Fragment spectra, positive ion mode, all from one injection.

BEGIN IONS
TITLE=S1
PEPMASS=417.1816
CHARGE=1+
107.0496 662 C7H7O+
108.0527 52
130.0651 333 C9H8N+
131.0678 35
144.0815 42 C10H10N+
146.0603 157 C9H8NO+
188.0706 999 C11H10NO2+
189.0741 126
200.0711 36
205.0968 41 C11H13N2O2+
234.0917 161 C16H12NO+
236.1075 32
248.1084 38
294.1127 556 C18H16NO3+
295.1163 101
END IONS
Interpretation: Ion C25H25N2O4+, likely [M+H]+ of C25H24N2O4; structure open. Confidence 0.99. Retention time: 264 s.

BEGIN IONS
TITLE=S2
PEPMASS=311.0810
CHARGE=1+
92.0502 177 C6H6N+
108.0448 372 C6H6NO+
127.0504 39
141.0540 39
154.0612 94 C6H8N3O2+
155.0690 72
156.0115 369 C6H6NO2S+
156.0768 999 C6H10N3O2+
157.0793 62
173.0585 82
218.0226 105
230.0810 47
245.1035 114 C12H13N4O2+ (loss of H2O2S)
311.0808 182 C12H15N4O4S+ (precursor)
END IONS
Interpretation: Composition C12H15N4O4S+; not identified further. Confidence 1.00. Retention time: 267 s.

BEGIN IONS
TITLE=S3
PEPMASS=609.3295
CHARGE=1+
166.0854 97
299.1386 144
343.1664 182
344.1729 259
345.1799 205
359.1611 799
360.1662 329
430.3334 210
466.2358 999
467.2390 596
468.2482 650 C26H34N3O5+
469.2539 164
470.2651 108
484.2453 245
485.2520 248 C28H37O7+
486.2586 217 C26H36N3O6+
591.3206 347 C33H43N4O6+ (loss of H2O)
592.3244 166
593.3353 291
594.3377 98
607.3165 116
609.3293 316 C33H45N4O7+ (precursor)
END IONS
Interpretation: Ion C33H45N4O7+, likely [M+H]+ of C33H44N4O7; structure open. Likely class: Tetrapyrroles and derivatives. Confidence 0.96. Retention time: 269 s.

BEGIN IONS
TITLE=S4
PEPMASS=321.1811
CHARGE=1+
83.0867 151 C6H11+
108.0813 761 C7H10N+
109.0854 65
122.0967 43 C8H12N+
126.0917 293 C7H12NO+
134.0966 56 C9H12N+
136.0759 659 C8H10NO+
137.0795 56
148.0755 70 C9H10NO+
150.0915 999 C9H12NO+
151.0944 82
166.0864 42 C9H12NO2+
168.1022 715 C9H14NO2+
169.1053 73
178.0864 382 C10H12NO2+
179.0900 42
194.0806 38
196.0971 213 C10H14NO3+
233.1653 88 C14H21N2O+ (loss of C3H4O3)
261.1602 57 C15H21N2O2+ (loss of C2H4O2)
275.1757 96 C16H23N2O2+ (loss of CH2O2)
303.1704 33
END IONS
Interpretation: Ion C17H25N2O4+, likely [M+H]+ of C17H24N2O4; structure open. Confidence 0.91. Retention time: 270 s.

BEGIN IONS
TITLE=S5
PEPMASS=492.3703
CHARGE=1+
128.0706 173 C6H10NO2+
299.2369 30
474.3592 999 C29H48NO4+ (loss of H2O)
475.3633 364
476.3648 53
END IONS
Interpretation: Ion C29H50NO5+, likely [M+H]+ of C29H49NO5; structure open. Confidence 0.91. Retention time: 270 s.

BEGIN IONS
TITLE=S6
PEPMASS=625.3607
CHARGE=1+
301.1554 111 C17H21N2O3+
329.1505 48
343.1661 132
344.1737 377
345.1765 81
466.2345 79
467.2420 43 C28H35O6+
468.2505 999
469.2546 319
470.2572 54
540.0080 70
591.3185 39
593.3349 691 C33H45N4O6+ (loss of CH4O)
594.3382 280
595.3408 56
622.0305 540
623.0337 136
END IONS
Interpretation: Ion C34H49N4O7+, likely [M+H]+ of C34H48N4O7; structure open. Confidence 0.94. Retention time: 278 s.

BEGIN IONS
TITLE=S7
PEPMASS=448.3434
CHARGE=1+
128.0708 216 C6H10NO2+
161.1331 45 C12H17+
273.2221 39
430.3328 999 C27H44NO3+ (loss of H2O)
431.3364 312
432.3391 44
END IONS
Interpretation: Composition C27H46NO4+; not identified further. Confidence 1.00. Retention time: 286 s.

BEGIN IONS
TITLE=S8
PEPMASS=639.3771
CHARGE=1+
180.1028 68 C10H14NO2+
301.1549 170
303.1714 55 C17H23N2O3+
329.1508 43
343.1651 148
344.1745 344
345.1786 62
359.1582 61
360.1100 64 C18H18NO7+
466.2340 53 C26H32N3O5+
467.2442 38
468.2514 999 C26H34N3O5+
469.2549 351
470.2537 53
500.2436 40 C26H34N3O7+
593.3349 807 C33H45N4O6+ (loss of C2H6O)
594.3388 290
595.3403 82
637.3193 75
637.3668 64
637.3923 76
639.3816 66 C35H51N4O7+ (precursor)
END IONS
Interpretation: Ion C35H51N4O7+, likely [M+H]+ of C35H50N4O7; structure open. Likely class: Tetrapyrroles and derivatives. Confidence 0.92. Retention time: 291 s.

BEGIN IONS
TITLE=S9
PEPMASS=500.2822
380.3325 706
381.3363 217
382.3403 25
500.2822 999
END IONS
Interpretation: No confident match or formula. Retention time: 299 s.

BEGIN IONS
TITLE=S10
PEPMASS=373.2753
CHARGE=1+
93.0703 322 C7H9+
95.0855 313 C7H11+
107.0856 333 C8H11+
111.0805 249 C7H11O+
119.0847 343 C9H11+
123.0816 289 C8H11O+
131.0862 395 C10H11+
135.0792 248 C9H11O+
135.1151 287
145.1018 353 C11H13+
149.0961 271 C10H13O+
151.0761 249 C9H11O2+
157.0998 299 C12H13+
159.1178 524 C12H15+
160.1220 250
163.1129 292 C11H15O+
173.1334 278 C13H17+
199.1455 295
213.1619 282 C16H21+
247.1704 311 C16H23O2+
355.2639 999 C24H35O2+ (loss of H2O)
371.1811 283
END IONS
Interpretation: Composition C24H37O3+; not identified further. Confidence 0.99. Retention time: 314 s.
Structure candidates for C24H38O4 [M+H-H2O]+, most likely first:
  7alpha-hydroxy-3-oxo-5beta-cholan-24-oate, CC(CCC(=O)O)C1CCC2C3C(O)CC4CC(=O)CCC4(C)C3CCC12C (6%)
  3beta,6beta-Dihydroxychol-4-en-24-oic Acid, CC(CCC(=O)O)C1CCC2C3CC(O)C4=CC(O)CCC4(C)C3CCC12C (5%)
  something else (89%)

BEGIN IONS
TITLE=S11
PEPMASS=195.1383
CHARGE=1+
67.0551 149 C5H7+
77.0391 251 C6H5+
79.0556 665 C6H7+
81.0714 733 C6H9+
82.0730 107
91.0558 999 C7H7+
93.0713 582 C7H9+
95.0858 187 C7H11+
97.0651 138 C6H9O+ (loss of C6H10O)
105.0453 99
105.0707 386 C8H9+ (loss of C4H10O2)
106.0708 104
107.0498 224 C7H7O+ (loss of C5H12O)
107.0863 380 C8H11+ (loss of C4H8O2)
110.9765 266
115.0547 128 C9H7+ (loss of C3H12O2)
117.0709 194 C9H9+ (loss of C3H10O2)
129.0705 105 C10H9+ (loss of C2H10O2)
131.0872 256 C10H11+ (loss of C2H8O2)
133.1015 157 C10H13+ (loss of C2H6O2)
135.0445 190
171.0351 142
END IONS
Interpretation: Composition C12H19O2+; not identified further. Confidence 1.00. Retention time: 316 s.

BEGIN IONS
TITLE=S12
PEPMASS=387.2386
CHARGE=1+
81.0718 239 C6H9+
83.0877 283 C6H11+
93.0714 256 C7H9+
95.0866 204 C7H11+
97.1019 448 C7H13+
107.0860 346 C8H11+
109.1029 264 C8H13+
119.0867 170 C9H11+
125.0964 999 C8H13O+
135.0812 275 C9H11O+
149.0975 164 C10H13O+
153.0907 222 C9H13O2+
161.0957 244 C11H13O+
171.1016 592 C9H15O3+
189.1143 200 C9H17O4+
227.0605 260
227.1280 153 C12H19O4+
245.0686 326 C10H13O7+
263.0823 225
301.0974 247
369.1926 153
385.1998 163
END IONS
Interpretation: Composition C20H35O7+; not identified further. Confidence 0.94. Retention time: 317 s.

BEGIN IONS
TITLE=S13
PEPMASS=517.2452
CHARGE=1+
95.0502 321 C6H7O+
135.1172 222 C10H15+
145.0654 223 C10H9O+
157.1013 270 C12H13+
159.0810 253 C11H11O+
171.0804 259 C12H11O+
171.1163 227 C13H15+
173.0966 390 C12H13O+
185.0962 999 C13H13O+
187.1122 241 C13H15O+
197.0966 224 C14H13O+
199.1121 576 C14H15O+
223.1122 383 C16H15O+
237.1279 405 C17H17O+
245.1180 505 C15H17O3+
263.1433 229 C19H19O+
283.1337 287 C18H19O3+
333.1856 292 C23H25O2+
351.1968 413 C23H27O3+
361.1815 244
379.1925 345 C24H27O4+
397.2026 251 C24H29O5+
END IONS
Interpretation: Ion C28H37O9+, likely [M+H]+ of C28H36O9; structure open. Confidence 0.96. Retention time: 324 s.

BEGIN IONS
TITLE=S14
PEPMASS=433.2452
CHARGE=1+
83.0867 76 C6H11+
97.1021 266 C7H13+
107.0863 103 C8H11+
109.1025 35
125.0966 555 C8H13O+
126.0995 40
135.0803 83 C9H11O+
143.1067 46 C8H15O2+
153.0918 82 C9H13O2+
171.1019 449 C9H15O3+
172.1039 42
189.1128 247 C9H17O4+
227.1284 999 C12H19O4+
228.1314 117
241.1443 35
245.1391 467 C12H21O5+
246.1443 60
397.2226 126 C21H33O7+ (loss of 2 H2O)
415.2365 192 C21H35O8+ (loss of H2O)
416.2398 37
431.2051 61
431.2419 100
END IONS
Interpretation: Tentative composition C21H37O9+. Retention time: 328 s.

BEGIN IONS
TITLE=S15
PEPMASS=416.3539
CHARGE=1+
95.0863 25
109.1009 39
114.0912 26 C6H12NO+
121.1010 21
124.1124 22 C8H14N+
126.1291 37 C8H16N+
135.1178 26 C10H15+
145.1015 36 C11H13+
147.1169 38 C11H15+
151.1134 23
159.1171 57 C12H15+
161.1329 244 C12H17+
162.1366 37
173.1308 28
227.1271 23
255.2115 160 C19H27+
256.2148 34
273.2217 224 C19H29O+
274.2255 31
398.3424 180 C27H44NO+ (loss of H2O)
399.3477 57
416.3536 999 C27H46NO2+ (precursor)
END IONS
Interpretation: Level 3: C27H45NO2 | [M+H]+ | Tomatidine or isomer | CC1CCC2(NC1)OC1CC3C4CCC5CC(O)CCC5(C)C4CCC3(C)C1C2C. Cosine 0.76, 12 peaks. Retention time: 336 s.

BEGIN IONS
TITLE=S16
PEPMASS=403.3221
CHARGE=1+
119.0859 243 C9H11+
121.1013 164 C9H13+
133.1016 304 C10H13+
135.1181 188 C10H15+
145.1017 408 C11H13+
147.1168 222 C11H15+
157.1031 186 C12H13+
159.1173 389 C12H15+
161.1329 281 C12H17+
171.1166 189 C13H15+
173.1323 175 C13H17+
187.1488 169 C14H19+
199.1475 292 C15H19+
213.1651 337 C16H21+
215.1806 204 C16H23+
227.1808 203 C17H23+
241.1963 187 C18H25+
253.1956 275
254.2041 179
255.2110 263 C19H27+
385.3127 999 C26H41O2+ (loss of H2O)
386.3130 216
END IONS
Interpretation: Ion C26H43O3+, likely [M+H-2H2O]+ of C26H46O5; structure open. Likely class: Steroids and steroid derivatives. Confidence 0.94. Retention time: 339 s.
Structure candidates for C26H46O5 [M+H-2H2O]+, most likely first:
  CC(CCC(O)CCO)C1CCC2C3C(O)CC4CC(O)CCC4(C)C3CC(O)C12C (12%)
  CC(O)C(O)CCC(C)C1CCC2C3C(O)CC4CC(O)CCC4(C)C3CC(O)C12C (6%)
  CC(CCCC(O)CO)C1CCC2C3C(O)CC4CC(O)CCC4(C)C3CC(O)C12C (in silico) (5%)
  something else (77%)

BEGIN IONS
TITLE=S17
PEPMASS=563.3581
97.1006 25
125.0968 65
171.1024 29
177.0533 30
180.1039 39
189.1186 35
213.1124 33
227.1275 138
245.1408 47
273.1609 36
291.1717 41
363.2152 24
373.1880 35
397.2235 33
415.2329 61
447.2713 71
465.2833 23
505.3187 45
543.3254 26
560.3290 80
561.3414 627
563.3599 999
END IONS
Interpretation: Not annotated. Retention time: 352 s.

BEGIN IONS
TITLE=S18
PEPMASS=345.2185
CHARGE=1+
107.0870 47 C8H11+
123.0556 44 C6H7N2O+
146.0603 296 C9H8NO+
147.0566 189 C8H7N2O+
161.0719 128 C9H9N2O+
162.0534 135
170.0599 49 C11H8NO+
172.0391 114 C10H6NO2+
184.0773 116 C12H10NO+
185.0746 70
187.0883 102 C11H11N2O+
198.0904 47 C13H12NO+
199.0895 62 C12H11N2O+
205.0600 49 C10H9N2O3+
206.0686 135
216.0647 83 C12H10NO3+
219.0756 153 C11H11N2O3+
284.2019 371 C19H26NO+ (loss of CH3NO2)
285.1973 999 C18H25N2O+ (loss of C2H4O2)
286.2006 172
299.2132 49 C19H27N2O+ (loss of CH2O2)
345.2177 251 C20H29N2O3+ (precursor)
END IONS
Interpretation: Ion C20H29N2O3+, likely [M+H]+ of C20H28N2O3; structure open. Confidence 0.84. Retention time: 354 s.

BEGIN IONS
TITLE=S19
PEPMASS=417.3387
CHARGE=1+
107.0870 297 C8H11+
109.1021 283 C8H13+
119.0870 248 C9H11+
133.1022 371 C10H13+
135.1172 208 C10H15+
145.1030 491 C11H13+
147.1175 412 C11H15+
159.1176 389 C12H15+
161.1325 371 C12H17+
171.1168 193 C13H15+
173.1337 293 C13H17+
175.1453 214
199.1488 239 C15H19+
213.1647 230 C16H21+
253.1936 194
255.2112 414 C19H27+
319.1521 203
381.3175 999 C27H41O+ (loss of 2 H2O)
382.3200 250
399.3260 402 C27H43O2+ (loss of H2O)
415.2119 356
415.2422 288
END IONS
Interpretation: Ion C27H45O3+, likely [M+H-2H2O]+ of C27H48O5; structure open. Confidence 0.86. Retention time: 354 s.
Structure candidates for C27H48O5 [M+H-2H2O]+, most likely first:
  CC(CO)CC(O)CC(C)C1CCC2C3C(O)CC4CC(O)CCC4(C)C3CC(O)C12C (6%)
  Latimerol, CC(CCCC(CO)CO)C1CCC2C3C(O)CC4CC(O)CCC4(C)C3CC(O)C12C (5%)
  5beta-Bufol, CC(CCCC(C)(O)CO)C1CCC2C3C(O)CC4CC(O)CCC4(C)C3CC(O)C12C (4%)
  something else (85%)

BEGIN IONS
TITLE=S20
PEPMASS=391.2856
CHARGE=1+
119.0860 265 C9H11+
121.1020 343 C9H13+
133.1013 388 C10H13+
135.1163 259 C10H15+
145.1013 417 C11H13+
147.1168 766 C11H15+
149.1329 313 C11H17+
159.1174 414 C12H15+
161.1332 692 C12H17+
173.1317 223 C13H17+
175.1492 228 C13H19+
187.1486 258 C14H19+
199.1494 446 C15H19+
201.1644 489 C15H21+
213.1641 331 C16H21+
215.1797 635 C16H23+
309.2581 766 C23H33+ (loss of CH6O4)
319.2432 223 C24H31+ (loss of H8O4)
327.2691 882 C23H35O+ (loss of CH2O2 + H2O)
337.2530 510 C24H33O+ (loss of 3 H2O)
355.2640 999 C24H35O2+ (loss of 2 H2O)
373.2765 234 C24H37O3+ (loss of H2O)
END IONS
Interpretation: Putatively 12-Ketolithocholic acid (C24H38O4, [M+H]+): C(=O)(O)CCC(C)C1CCC2C3CCC4CC(O)CCC4(C)C3CC(=O)C12C. Retention time: 360 s.

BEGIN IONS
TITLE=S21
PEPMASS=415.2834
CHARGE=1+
93.0715 103
95.0857 129 C7H11+
107.0862 95 C8H11+
109.1014 92 C8H13+
119.0859 142 C9H11+
121.1023 124 C9H13+
133.1017 118 C10H13+
135.1159 168
145.1012 98 C11H13+
147.1177 256 C11H15+
149.1337 156 C11H17+
159.1168 86
161.1325 171
175.1489 145 C13H19+
201.1638 106
211.1487 145
215.1790 118
357.2802 703
358.2810 171
381.3176 132
397.2721 106 C24H38NaO3+ (loss of H2O)
415.2831 999 C24H40NaO4+ (precursor)
END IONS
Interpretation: Tentative: ChenoDeoxyCholic acid (C24H40O4, [M+Na]+), CC(CCC(=O)O)C1CCC2C3C(O)CC4CC(O)CCC4(C)C3CCC12C, or a close isomer. Alternative with the same formula: CC(CCC(=O)O)C1CCC2C3CCC4C(O)C(O)CCC4(C)C3CCC12C. Retention time: 368 s.

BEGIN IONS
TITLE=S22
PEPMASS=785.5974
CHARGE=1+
339.2701 124 C24H35O+
340.2729 31
357.2802 999 C24H37O2+
358.2837 271
359.2857 34
375.2903 72 C24H39O3+
END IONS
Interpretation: Composition C48H81O8+; not identified further. Likely class: Steroids and steroid derivatives. Confidence 1.00. Retention time: 370 s.
Structure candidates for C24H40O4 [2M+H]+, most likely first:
  ChenoDeoxyCholic acid, CC(CCC(=O)O)C1CCC2C3C(O)CC4CC(O)CCC4(C)C3CCC12C (30%)
  Hyodeoxycholic acid, CC(CCC(=O)O)C1CCC2C3CC(O)C4CC(O)CCC4(C)C3CCC12C (6%)
  something else (64%)

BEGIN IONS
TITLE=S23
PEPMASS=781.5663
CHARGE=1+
145.1020 32
215.1804 34
245.1553 34
309.2591 605 C23H33+
310.2622 154
337.2550 228 C24H33O+
338.2576 50
355.2654 863 C24H35O2+
356.2693 223
357.2762 43 C24H37O2+
373.2757 999 C24H37O3+
374.2799 278
375.2827 48
391.2862 424 C24H39O4+
392.2887 121
393.2276 50 C22H33O6+
779.4188 53
END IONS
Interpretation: Composition C48H77O8+; not identified further. Confidence 1.00. Retention time: 374 s.

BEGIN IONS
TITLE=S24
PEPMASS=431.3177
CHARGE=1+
95.0870 250 C7H11+
107.0866 350 C8H11+
109.1010 334 C8H13+
133.1015 311 C10H13+
143.0858 236 C11H11+
145.1007 476 C11H13+
147.1171 311 C11H15+
157.0995 263
159.1176 475 C12H15+
169.1004 233 C13H13+
171.1183 241 C13H15+
183.1185 277 C14H15+
225.1630 417 C17H21+
251.1813 280
253.1969 275 C19H25+
269.1933 331 C19H25O+
287.2030 335 C19H27O2+
377.2864 319 C27H37O+ (loss of 3 H2O)
395.2935 999 C27H39O2+ (loss of 2 H2O)
396.3013 279
413.3085 262 C27H41O3+ (loss of H2O)
429.2258 285
END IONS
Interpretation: Precursor ion composition C27H43O4+; no structure assigned. Retention time: 379 s.

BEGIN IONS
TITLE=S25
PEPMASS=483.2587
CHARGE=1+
107.0862 37 C8H11+
109.1048 32
121.1020 31 C9H13+
123.0811 32 C8H11O+
125.0963 46 C8H13O+
133.1019 30 C10H13+
149.0957 108
153.0898 36
171.1021 38 C9H15O3+
189.1211 43
211.0933 71 C9H16NaO4+
239.1262 192
245.1410 28 C12H21O5+
267.1215 95
273.1696 42
295.1518 150
296.1535 30
467.2157 29
480.2731 43
480.3018 51
481.2831 144
483.2597 999 C23H40NaO9+ (precursor)
END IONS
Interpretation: Ion C23H40NaO9+, likely [M+Na]+ of C23H40O9; structure open. Confidence 0.96. Retention time: 380 s.

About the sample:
Organism or sample type: Homo sapiens
Instrument: maXis
Study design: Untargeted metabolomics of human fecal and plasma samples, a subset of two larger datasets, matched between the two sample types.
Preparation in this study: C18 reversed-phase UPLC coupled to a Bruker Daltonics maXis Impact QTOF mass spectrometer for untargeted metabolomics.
Sample: method: C18 RP-UPLC, Bruker maXis Impact
Data set: ONR Fecal match - ONR Plasma match
